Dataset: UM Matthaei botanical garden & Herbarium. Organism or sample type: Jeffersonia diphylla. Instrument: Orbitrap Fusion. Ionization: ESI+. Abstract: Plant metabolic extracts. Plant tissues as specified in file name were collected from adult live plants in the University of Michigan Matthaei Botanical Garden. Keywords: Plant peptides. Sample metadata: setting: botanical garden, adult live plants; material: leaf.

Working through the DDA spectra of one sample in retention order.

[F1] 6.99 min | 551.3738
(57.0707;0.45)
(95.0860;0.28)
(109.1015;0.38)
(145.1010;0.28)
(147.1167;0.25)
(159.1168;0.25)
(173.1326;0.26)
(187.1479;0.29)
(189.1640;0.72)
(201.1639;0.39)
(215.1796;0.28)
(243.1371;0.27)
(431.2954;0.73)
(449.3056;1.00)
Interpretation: Composition C35H51O5+; not identified further.
Peaks:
- m/z 449.3056 C30H41O3+
- m/z 431.2954 C30H39O2+
- m/z 243.1371 C16H19O2+
- m/z 215.1796 C16H23+
- m/z 145.1010 C11H13+
- m/z 109.1015 C8H13+
- m/z 95.0860 C7H11+
- m/z 57.0707 C4H9+

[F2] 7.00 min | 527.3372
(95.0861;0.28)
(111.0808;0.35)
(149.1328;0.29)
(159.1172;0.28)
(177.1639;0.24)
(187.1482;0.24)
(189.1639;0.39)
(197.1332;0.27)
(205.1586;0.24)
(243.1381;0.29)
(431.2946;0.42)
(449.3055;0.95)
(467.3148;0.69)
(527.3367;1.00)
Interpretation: Composition C32H47O6+; not identified further.
Peaks:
- m/z 527.3367 C32H47O6+ (precursor)
- m/z 467.3148 C30H43O4+ (loss of C2H4O2)
- m/z 449.3055 C30H41O3+ (loss of C2H6O3)
- m/z 431.2946 C30H39O2+ (loss of C2H8O4)
- m/z 243.1381 C16H19O2+
- m/z 197.1332 C15H17+
- m/z 177.1639 C13H21+
- m/z 111.0808 C7H11O+
- m/z 95.0861 C7H11+

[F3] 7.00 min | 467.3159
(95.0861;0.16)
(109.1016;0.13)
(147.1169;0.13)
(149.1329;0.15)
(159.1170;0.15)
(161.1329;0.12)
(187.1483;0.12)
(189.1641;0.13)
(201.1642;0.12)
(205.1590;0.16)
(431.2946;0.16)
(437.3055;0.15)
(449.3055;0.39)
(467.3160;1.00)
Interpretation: Composition C30H43O4+; not identified further.
Peaks:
- m/z 467.3160 C30H43O4+ (precursor)
- m/z 449.3055 C30H41O3+ (loss of H2O)
- m/z 437.3055 C29H41O3+ (loss of CH2O)
- m/z 431.2946 C30H39O2+ (loss of 2 H2O)
- m/z 109.1016 C8H13+
- m/z 95.0861 C7H11+

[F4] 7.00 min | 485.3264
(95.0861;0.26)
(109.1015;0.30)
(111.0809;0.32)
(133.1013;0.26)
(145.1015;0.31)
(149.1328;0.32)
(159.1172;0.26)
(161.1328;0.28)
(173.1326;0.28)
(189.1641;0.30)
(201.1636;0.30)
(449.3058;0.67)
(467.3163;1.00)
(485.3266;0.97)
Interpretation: Composition C30H45O5+; not identified further.
Peaks:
- m/z 485.3266 C30H45O5+ (precursor)
- m/z 467.3163 C30H43O4+ (loss of H2O)
- m/z 449.3058 C30H41O3+ (loss of 2 H2O)
- m/z 145.1015 C11H13+
- m/z 111.0809 C7H11O+
- m/z 109.1015 C8H13+
- m/z 95.0861 C7H11+

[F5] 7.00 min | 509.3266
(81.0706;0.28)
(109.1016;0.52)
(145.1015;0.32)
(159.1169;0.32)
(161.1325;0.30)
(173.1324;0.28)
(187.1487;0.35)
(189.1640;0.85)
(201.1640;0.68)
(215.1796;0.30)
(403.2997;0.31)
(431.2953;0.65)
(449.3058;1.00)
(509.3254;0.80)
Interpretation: Tentative composition C32H45O5+.
Peaks:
- m/z 509.3254 C32H45O5+ (precursor)
- m/z 449.3058 C30H41O3+ (loss of C2H4O2)
- m/z 431.2953 C30H39O2+ (loss of C2H6O3)
- m/z 403.2997 C29H39O+
- m/z 215.1796 C16H23+
- m/z 145.1015 C11H13+
- m/z 109.1016 C8H13+
- m/z 81.0706 C6H9+

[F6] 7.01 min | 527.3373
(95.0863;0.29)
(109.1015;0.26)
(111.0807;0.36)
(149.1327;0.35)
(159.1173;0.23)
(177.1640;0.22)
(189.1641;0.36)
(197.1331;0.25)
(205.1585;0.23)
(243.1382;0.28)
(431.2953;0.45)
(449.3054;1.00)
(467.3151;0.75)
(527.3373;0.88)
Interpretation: Composition C32H47O6+; not identified further.
Peaks:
- m/z 527.3373 C32H47O6+ (precursor)
- m/z 467.3151 C30H43O4+ (loss of C2H4O2)
- m/z 449.3054 C30H41O3+ (loss of C2H6O3)
- m/z 431.2953 C30H39O2+ (loss of C2H8O4)
- m/z 243.1382 C16H19O2+
- m/z 197.1331 C15H17+
- m/z 177.1640 C13H21+
- m/z 111.0807 C7H11O+
- m/z 109.1015 C8H13+
- m/z 95.0863 C7H11+

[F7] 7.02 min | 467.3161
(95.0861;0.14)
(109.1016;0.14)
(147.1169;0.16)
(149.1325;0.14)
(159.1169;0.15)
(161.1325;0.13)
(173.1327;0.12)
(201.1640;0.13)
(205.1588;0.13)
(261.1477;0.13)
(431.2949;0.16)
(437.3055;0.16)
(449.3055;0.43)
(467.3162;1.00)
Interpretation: Composition C30H43O4+; not identified further.
Peaks:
- m/z 467.3162 C30H43O4+ (precursor)
- m/z 449.3055 C30H41O3+ (loss of H2O)
- m/z 437.3055 C29H41O3+ (loss of CH2O)
- m/z 431.2949 C30H39O2+ (loss of 2 H2O)
- m/z 261.1477 C16H21O3+
- m/z 109.1016 C8H13+
- m/z 95.0861 C7H11+

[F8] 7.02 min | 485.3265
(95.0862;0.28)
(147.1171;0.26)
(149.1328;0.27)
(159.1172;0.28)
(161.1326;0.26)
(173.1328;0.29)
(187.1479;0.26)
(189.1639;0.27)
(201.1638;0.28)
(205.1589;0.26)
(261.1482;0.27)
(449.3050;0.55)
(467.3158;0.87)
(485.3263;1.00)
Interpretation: Composition C30H45O5+; not identified further.
Peaks:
- m/z 485.3263 C30H45O5+ (precursor)
- m/z 467.3158 C30H43O4+ (loss of H2O)
- m/z 449.3050 C30H41O3+ (loss of 2 H2O)
- m/z 261.1482 C16H21O3+
- m/z 95.0862 C7H11+

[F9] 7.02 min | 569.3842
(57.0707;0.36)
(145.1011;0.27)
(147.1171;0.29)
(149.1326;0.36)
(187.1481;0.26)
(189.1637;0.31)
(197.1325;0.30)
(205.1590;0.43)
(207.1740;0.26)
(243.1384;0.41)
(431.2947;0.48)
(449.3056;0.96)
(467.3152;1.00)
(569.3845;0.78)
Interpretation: Composition C35H53O6+; not identified further.
Peaks:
- m/z 569.3845 C35H53O6+ (precursor)
- m/z 467.3152 C30H43O4+
- m/z 449.3056 C30H41O3+
- m/z 243.1384 C16H19O2+
- m/z 207.1740 C14H23O+
- m/z 197.1325 C15H17+
- m/z 145.1011 C11H13+
- m/z 57.0707 C4H9+

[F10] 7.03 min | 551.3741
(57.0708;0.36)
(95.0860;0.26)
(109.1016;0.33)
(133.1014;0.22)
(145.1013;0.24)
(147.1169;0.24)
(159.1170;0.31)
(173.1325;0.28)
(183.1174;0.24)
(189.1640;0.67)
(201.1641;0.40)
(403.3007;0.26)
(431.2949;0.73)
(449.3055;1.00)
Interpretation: Composition C35H51O5+; not identified further.
Peaks:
- m/z 449.3055 C30H41O3+
- m/z 431.2949 C30H39O2+
- m/z 403.3007 C29H39O+
- m/z 183.1174 C14H15+
- m/z 145.1013 C11H13+
- m/z 109.1016 C8H13+
- m/z 95.0860 C7H11+
- m/z 57.0708 C4H9+

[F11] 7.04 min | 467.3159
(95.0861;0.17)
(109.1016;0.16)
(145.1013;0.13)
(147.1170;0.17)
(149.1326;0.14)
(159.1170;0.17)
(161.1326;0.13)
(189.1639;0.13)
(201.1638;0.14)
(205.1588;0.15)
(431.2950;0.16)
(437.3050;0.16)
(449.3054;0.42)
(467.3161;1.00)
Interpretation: Composition C30H43O4+; not identified further.
Peaks:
- m/z 467.3161 C30H43O4+ (precursor)
- m/z 449.3054 C30H41O3+ (loss of H2O)
- m/z 437.3050 C29H41O3+ (loss of CH2O)
- m/z 431.2950 C30H39O2+ (loss of 2 H2O)
- m/z 145.1013 C11H13+
- m/z 109.1016 C8H13+
- m/z 95.0861 C7H11+

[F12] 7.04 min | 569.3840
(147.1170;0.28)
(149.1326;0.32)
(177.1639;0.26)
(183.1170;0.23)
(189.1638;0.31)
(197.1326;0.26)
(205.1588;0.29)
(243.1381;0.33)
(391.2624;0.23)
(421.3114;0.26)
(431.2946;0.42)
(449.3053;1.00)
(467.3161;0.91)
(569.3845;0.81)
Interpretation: Composition C35H53O6+; not identified further.
Peaks:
- m/z 569.3845 C35H53O6+ (precursor)
- m/z 467.3161 C30H43O4+
- m/z 449.3053 C30H41O3+
- m/z 421.3114 C29H41O2+
- m/z 391.2624 C27H35O2+
- m/z 243.1381 C16H19O2+
- m/z 197.1326 C15H17+
- m/z 183.1170 C14H15+
- m/z 177.1639 C13H21+

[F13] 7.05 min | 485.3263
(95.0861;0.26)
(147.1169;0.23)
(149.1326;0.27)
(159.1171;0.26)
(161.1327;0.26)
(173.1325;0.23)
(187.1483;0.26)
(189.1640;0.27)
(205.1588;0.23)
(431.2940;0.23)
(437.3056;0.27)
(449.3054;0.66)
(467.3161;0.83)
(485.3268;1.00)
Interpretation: Composition C30H45O5+; not identified further.
Peaks:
- m/z 485.3268 C30H45O5+ (precursor)
- m/z 467.3161 C30H43O4+ (loss of H2O)
- m/z 449.3054 C30H41O3+ (loss of 2 H2O)
- m/z 437.3056 C29H41O3+ (loss of CH4O2)
- m/z 431.2940 C30H39O2+ (loss of 3 H2O)
- m/z 95.0861 C7H11+

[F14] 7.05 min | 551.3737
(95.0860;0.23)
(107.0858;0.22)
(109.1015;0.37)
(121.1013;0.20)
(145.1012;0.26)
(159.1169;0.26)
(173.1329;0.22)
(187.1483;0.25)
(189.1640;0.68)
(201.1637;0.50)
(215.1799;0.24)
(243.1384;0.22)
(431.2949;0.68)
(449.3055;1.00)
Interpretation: Composition C35H51O5+; not identified further.
Peaks:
- m/z 449.3055 C30H41O3+
- m/z 431.2949 C30H39O2+
- m/z 243.1384 C16H19O2+
- m/z 215.1799 C16H23+
- m/z 145.1012 C11H13+
- m/z 109.1015 C8H13+
- m/z 107.0858 C8H11+
- m/z 95.0860 C7H11+

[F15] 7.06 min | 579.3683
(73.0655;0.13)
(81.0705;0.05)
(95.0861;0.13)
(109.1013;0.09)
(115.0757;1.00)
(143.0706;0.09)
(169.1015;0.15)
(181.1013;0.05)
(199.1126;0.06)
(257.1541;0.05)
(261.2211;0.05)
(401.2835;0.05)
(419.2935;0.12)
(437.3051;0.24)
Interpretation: Composition C36H51O6+; not identified further.
Peaks:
- m/z 437.3051 C29H41O3+
- m/z 419.2935 C29H39O2+
- m/z 401.2835 C29H37O+
- m/z 261.2211 C18H29O+
- m/z 257.1541 C17H21O2+
- m/z 199.1126 C14H15O+
- m/z 181.1013 C14H13+
- m/z 169.1015 C13H13+
- m/z 143.0706 C7H11O3+
- m/z 115.0757 C6H11O2+
- m/z 109.1013 C8H13+
- m/z 95.0861 C7H11+
- m/z 81.0705 C6H9+
- m/z 73.0655 C4H9O+

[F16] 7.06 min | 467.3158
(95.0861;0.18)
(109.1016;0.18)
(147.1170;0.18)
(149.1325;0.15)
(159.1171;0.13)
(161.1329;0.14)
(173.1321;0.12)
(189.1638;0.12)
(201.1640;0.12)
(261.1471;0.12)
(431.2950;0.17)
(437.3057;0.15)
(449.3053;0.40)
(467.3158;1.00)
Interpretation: Composition C30H43O4+; not identified further.
Peaks:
- m/z 467.3158 C30H43O4+ (precursor)
- m/z 449.3053 C30H41O3+ (loss of H2O)
- m/z 437.3057 C29H41O3+ (loss of CH2O)
- m/z 431.2950 C30H39O2+ (loss of 2 H2O)
- m/z 109.1016 C8H13+
- m/z 95.0861 C7H11+

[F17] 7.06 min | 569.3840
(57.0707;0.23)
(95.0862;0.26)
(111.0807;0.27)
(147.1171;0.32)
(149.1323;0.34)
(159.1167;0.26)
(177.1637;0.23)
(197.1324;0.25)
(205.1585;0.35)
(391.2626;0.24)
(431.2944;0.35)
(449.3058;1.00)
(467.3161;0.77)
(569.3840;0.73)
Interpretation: Composition C35H53O6+; not identified further.
Peaks:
- m/z 569.3840 C35H53O6+ (precursor)
- m/z 467.3161 C30H43O4+
- m/z 449.3058 C30H41O3+
- m/z 391.2626 C27H35O2+
- m/z 197.1324 C15H17+
- m/z 177.1637 C13H21+
- m/z 111.0807 C7H11O+
- m/z 95.0862 C7H11+
- m/z 57.0707 C4H9+

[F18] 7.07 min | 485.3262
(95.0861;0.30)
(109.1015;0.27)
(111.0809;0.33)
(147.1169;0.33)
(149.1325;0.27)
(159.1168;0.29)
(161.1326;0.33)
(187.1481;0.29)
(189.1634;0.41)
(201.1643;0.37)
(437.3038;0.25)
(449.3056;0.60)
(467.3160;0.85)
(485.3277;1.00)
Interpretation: Composition C30H45O5+; not identified further.
Peaks:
- m/z 485.3277 C30H45O5+ (precursor)
- m/z 467.3160 C30H43O4+ (loss of H2O)
- m/z 449.3056 C30H41O3+ (loss of 2 H2O)
- m/z 437.3038 C29H41O3+ (loss of CH4O2)
- m/z 111.0809 C7H11O+
- m/z 109.1015 C8H13+
- m/z 95.0861 C7H11+

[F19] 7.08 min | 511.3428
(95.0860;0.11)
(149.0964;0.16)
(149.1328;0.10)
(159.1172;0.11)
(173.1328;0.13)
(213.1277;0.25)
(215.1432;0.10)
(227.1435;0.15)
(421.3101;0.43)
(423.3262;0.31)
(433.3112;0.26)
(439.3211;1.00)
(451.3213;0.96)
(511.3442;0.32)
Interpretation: Composition C32H47O5+; not identified further.
Peaks:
- m/z 511.3442 C32H47O5+ (precursor)
- m/z 451.3213 C30H43O3+ (loss of C2H4O2)
- m/z 439.3211 C29H43O3+ (loss of C3H4O2)
- m/z 433.3112 C30H41O2+ (loss of C2H6O3)
- m/z 423.3262 C29H43O2+ (loss of C3H4O3)
- m/z 421.3101 C29H41O2+ (loss of C3H6O3)
- m/z 227.1435 C16H19O+
- m/z 215.1432 C15H19O+
- m/z 213.1277 C15H17O+
- m/z 149.0964 C10H13O+
- m/z 95.0860 C7H11+

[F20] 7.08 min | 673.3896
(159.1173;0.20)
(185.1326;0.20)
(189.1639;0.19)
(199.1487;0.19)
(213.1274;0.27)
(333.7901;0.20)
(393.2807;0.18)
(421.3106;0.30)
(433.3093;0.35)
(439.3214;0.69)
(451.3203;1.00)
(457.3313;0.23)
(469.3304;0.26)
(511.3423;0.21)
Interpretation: Composition C38H57O10+; not identified further.
Peaks:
- m/z 511.3423 C32H47O5+
- m/z 469.3304 C30H45O4+
- m/z 457.3313 C29H45O4+
- m/z 451.3203 C30H43O3+
- m/z 439.3214 C29H43O3+
- m/z 433.3093 C30H41O2+
- m/z 421.3106 C29H41O2+
- m/z 393.2807 C27H37O2+
- m/z 213.1274 C15H17O+
- m/z 199.1487 C15H19+
- m/z 185.1326 C14H17+

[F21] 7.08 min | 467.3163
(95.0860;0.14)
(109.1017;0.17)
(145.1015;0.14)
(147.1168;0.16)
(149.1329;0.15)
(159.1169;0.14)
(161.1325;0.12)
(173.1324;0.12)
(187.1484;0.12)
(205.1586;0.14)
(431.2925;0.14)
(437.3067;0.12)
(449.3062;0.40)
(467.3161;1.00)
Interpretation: Composition C30H43O4+; not identified further.
Peaks:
- m/z 467.3161 C30H43O4+ (precursor)
- m/z 449.3062 C30H41O3+ (loss of H2O)
- m/z 437.3067 C29H41O3+ (loss of CH2O)
- m/z 145.1015 C11H13+
- m/z 109.1017 C8H13+
- m/z 95.0860 C7H11+

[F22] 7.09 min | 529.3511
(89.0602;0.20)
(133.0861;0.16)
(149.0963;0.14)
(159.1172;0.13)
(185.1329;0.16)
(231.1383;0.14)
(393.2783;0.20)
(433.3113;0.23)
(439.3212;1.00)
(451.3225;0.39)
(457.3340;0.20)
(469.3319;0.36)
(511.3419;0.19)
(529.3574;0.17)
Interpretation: Composition C32H49O6+; not identified further.
Peaks:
- m/z 529.3574 C32H49O6+ (precursor)
- m/z 511.3419 C32H47O5+ (loss of H2O)
- m/z 469.3319 C30H45O4+ (loss of C2H4O2)
- m/z 457.3340 C29H45O4+ (loss of C3H4O2)
- m/z 451.3225 C30H43O3+ (loss of C2H6O3)
- m/z 439.3212 C29H43O3+ (loss of C3H6O3)
- m/z 433.3113 C30H41O2+ (loss of C2H8O4)
- m/z 393.2783 C27H37O2+
- m/z 231.1383 C15H19O2+
- m/z 185.1329 C14H17+
- m/z 149.0963 C10H13O+

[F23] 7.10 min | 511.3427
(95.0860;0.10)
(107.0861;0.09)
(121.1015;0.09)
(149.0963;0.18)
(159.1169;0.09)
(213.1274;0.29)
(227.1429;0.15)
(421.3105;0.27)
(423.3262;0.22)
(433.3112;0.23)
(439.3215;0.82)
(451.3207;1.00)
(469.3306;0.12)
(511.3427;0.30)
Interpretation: Composition C32H47O5+; not identified further.
Peaks:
- m/z 511.3427 C32H47O5+ (precursor)
- m/z 469.3306 C30H45O4+ (loss of C2H2O)
- m/z 451.3207 C30H43O3+ (loss of C2H4O2)
- m/z 439.3215 C29H43O3+ (loss of C3H4O2)
- m/z 433.3112 C30H41O2+ (loss of C2H6O3)
- m/z 423.3262 C29H43O2+ (loss of C3H4O3)
- m/z 421.3105 C29H41O2+ (loss of C3H6O3)
- m/z 227.1429 C16H19O+
- m/z 213.1274 C15H17O+
- m/z 149.0963 C10H13O+
- m/z 107.0861 C8H11+
- m/z 95.0860 C7H11+

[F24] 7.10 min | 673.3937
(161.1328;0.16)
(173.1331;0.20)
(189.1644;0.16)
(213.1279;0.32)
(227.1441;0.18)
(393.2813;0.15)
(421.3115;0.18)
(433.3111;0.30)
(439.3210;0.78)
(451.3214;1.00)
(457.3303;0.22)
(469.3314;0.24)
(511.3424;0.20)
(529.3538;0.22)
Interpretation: Composition C38H57O10+; not identified further.
Peaks:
- m/z 529.3538 C32H49O6+
- m/z 511.3424 C32H47O5+
- m/z 469.3314 C30H45O4+
- m/z 457.3303 C29H45O4+
- m/z 451.3214 C30H43O3+
- m/z 439.3210 C29H43O3+
- m/z 433.3111 C30H41O2+
- m/z 421.3115 C29H41O2+
- m/z 227.1441 C16H19O+
- m/z 213.1279 C15H17O+

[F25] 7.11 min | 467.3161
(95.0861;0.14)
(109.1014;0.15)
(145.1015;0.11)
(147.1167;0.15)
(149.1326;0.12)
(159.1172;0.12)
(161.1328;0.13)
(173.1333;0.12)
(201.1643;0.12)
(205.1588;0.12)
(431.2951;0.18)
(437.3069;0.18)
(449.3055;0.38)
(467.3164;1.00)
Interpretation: Composition C30H43O4+; not identified further.
Peaks:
- m/z 467.3164 C30H43O4+ (precursor)
- m/z 449.3055 C30H41O3+ (loss of H2O)
- m/z 437.3069 C29H41O3+ (loss of CH2O)
- m/z 431.2951 C30H39O2+ (loss of 2 H2O)
- m/z 145.1015 C11H13+
- m/z 109.1014 C8H13+
- m/z 95.0861 C7H11+

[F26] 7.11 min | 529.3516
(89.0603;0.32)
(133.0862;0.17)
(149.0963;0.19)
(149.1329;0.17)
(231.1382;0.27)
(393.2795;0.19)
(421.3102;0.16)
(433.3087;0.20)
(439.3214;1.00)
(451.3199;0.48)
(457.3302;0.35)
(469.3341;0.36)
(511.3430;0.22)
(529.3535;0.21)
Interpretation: Composition C32H49O6+; not identified further.
Peaks:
- m/z 529.3535 C32H49O6+ (precursor)
- m/z 511.3430 C32H47O5+ (loss of H2O)
- m/z 469.3341 C30H45O4+ (loss of C2H4O2)
- m/z 457.3302 C29H45O4+ (loss of C3H4O2)
- m/z 451.3199 C30H43O3+ (loss of C2H6O3)
- m/z 439.3214 C29H43O3+ (loss of C3H6O3)
- m/z 433.3087 C30H41O2+ (loss of C2H8O4)
- m/z 421.3102 C29H41O2+
- m/z 393.2795 C27H37O2+
- m/z 231.1382 C15H19O2+
- m/z 149.0963 C10H13O+

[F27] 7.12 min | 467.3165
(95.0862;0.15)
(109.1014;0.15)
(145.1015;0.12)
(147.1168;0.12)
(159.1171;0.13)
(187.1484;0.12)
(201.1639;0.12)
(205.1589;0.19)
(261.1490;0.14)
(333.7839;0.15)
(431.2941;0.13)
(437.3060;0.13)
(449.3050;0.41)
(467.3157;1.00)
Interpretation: Composition C30H43O4+; not identified further.
Peaks:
- m/z 467.3157 C30H43O4+ (precursor)
- m/z 449.3050 C30H41O3+ (loss of H2O)
- m/z 437.3060 C29H41O3+ (loss of CH2O)
- m/z 431.2941 C30H39O2+ (loss of 2 H2O)
- m/z 261.1490 C16H21O3+
- m/z 145.1015 C11H13+
- m/z 109.1014 C8H13+
- m/z 95.0862 C7H11+

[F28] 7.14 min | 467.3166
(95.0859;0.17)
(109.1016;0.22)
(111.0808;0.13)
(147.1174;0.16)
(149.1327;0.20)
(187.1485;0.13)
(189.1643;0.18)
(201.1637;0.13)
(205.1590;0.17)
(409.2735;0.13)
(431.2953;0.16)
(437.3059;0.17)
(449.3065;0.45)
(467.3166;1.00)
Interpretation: Composition C30H43O4+; not identified further.
Peaks:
- m/z 467.3166 C30H43O4+ (precursor)
- m/z 449.3065 C30H41O3+ (loss of H2O)
- m/z 437.3059 C29H41O3+ (loss of CH2O)
- m/z 431.2953 C30H39O2+ (loss of 2 H2O)
- m/z 409.2735 C27H37O3+ (loss of C3H6O)
- m/z 111.0808 C7H11O+
- m/z 109.1016 C8H13+
- m/z 95.0859 C7H11+

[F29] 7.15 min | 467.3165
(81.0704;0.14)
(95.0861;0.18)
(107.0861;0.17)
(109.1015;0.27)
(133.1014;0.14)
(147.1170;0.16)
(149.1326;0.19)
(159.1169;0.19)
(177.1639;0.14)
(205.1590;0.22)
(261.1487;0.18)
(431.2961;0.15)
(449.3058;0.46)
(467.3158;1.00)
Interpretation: Composition C30H43O4+; not identified further.
Peaks:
- m/z 467.3158 C30H43O4+ (precursor)
- m/z 449.3058 C30H41O3+ (loss of H2O)
- m/z 431.2961 C30H39O2+ (loss of 2 H2O)
- m/z 261.1487 C16H21O3+
- m/z 177.1639 C13H21+
- m/z 109.1015 C8H13+
- m/z 107.0861 C8H11+
- m/z 95.0861 C7H11+
- m/z 81.0704 C6H9+

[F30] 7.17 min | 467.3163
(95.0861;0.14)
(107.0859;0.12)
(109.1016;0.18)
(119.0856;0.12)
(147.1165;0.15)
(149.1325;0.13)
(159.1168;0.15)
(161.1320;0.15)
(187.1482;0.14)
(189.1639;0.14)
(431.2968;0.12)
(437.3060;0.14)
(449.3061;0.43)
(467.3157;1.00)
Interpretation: Composition C30H43O4+; not identified further.
Peaks:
- m/z 467.3157 C30H43O4+ (precursor)
- m/z 449.3061 C30H41O3+ (loss of H2O)
- m/z 437.3060 C29H41O3+ (loss of CH2O)
- m/z 431.2968 C30H39O2+ (loss of 2 H2O)
- m/z 119.0856 C9H11+
- m/z 109.1016 C8H13+
- m/z 107.0859 C8H11+
- m/z 95.0861 C7H11+

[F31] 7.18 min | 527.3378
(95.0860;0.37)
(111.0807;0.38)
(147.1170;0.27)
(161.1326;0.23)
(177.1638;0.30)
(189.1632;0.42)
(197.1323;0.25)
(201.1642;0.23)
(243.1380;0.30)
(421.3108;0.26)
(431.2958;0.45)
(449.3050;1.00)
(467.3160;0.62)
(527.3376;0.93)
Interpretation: Composition C32H47O6+; not identified further.
Peaks:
- m/z 527.3376 C32H47O6+ (precursor)
- m/z 467.3160 C30H43O4+ (loss of C2H4O2)
- m/z 449.3050 C30H41O3+ (loss of C2H6O3)
- m/z 431.2958 C30H39O2+ (loss of C2H8O4)
- m/z 421.3108 C29H41O2+
- m/z 243.1380 C16H19O2+
- m/z 197.1323 C15H17+
- m/z 177.1638 C13H21+
- m/z 111.0807 C7H11O+
- m/z 95.0860 C7H11+

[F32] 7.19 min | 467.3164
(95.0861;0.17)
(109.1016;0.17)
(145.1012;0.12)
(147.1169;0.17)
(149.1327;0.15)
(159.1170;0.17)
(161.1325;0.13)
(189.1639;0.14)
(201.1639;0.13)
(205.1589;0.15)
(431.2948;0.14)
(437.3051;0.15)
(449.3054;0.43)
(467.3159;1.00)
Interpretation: Composition C30H43O4+; not identified further.
Peaks:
- m/z 467.3159 C30H43O4+ (precursor)
- m/z 449.3054 C30H41O3+ (loss of H2O)
- m/z 437.3051 C29H41O3+ (loss of CH2O)
- m/z 431.2948 C30H39O2+ (loss of 2 H2O)
- m/z 145.1012 C11H13+
- m/z 109.1016 C8H13+
- m/z 95.0861 C7H11+

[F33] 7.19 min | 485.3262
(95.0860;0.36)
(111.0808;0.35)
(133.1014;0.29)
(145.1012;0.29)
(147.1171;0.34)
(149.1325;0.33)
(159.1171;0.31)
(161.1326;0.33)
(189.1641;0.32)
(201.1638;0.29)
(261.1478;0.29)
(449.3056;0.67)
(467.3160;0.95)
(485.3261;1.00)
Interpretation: Composition C30H45O5+; not identified further.
Peaks:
- m/z 485.3261 C30H45O5+ (precursor)
- m/z 467.3160 C30H43O4+ (loss of H2O)
- m/z 449.3056 C30H41O3+ (loss of 2 H2O)
- m/z 261.1478 C16H21O3+
- m/z 145.1012 C11H13+
- m/z 111.0808 C7H11O+
- m/z 95.0860 C7H11+
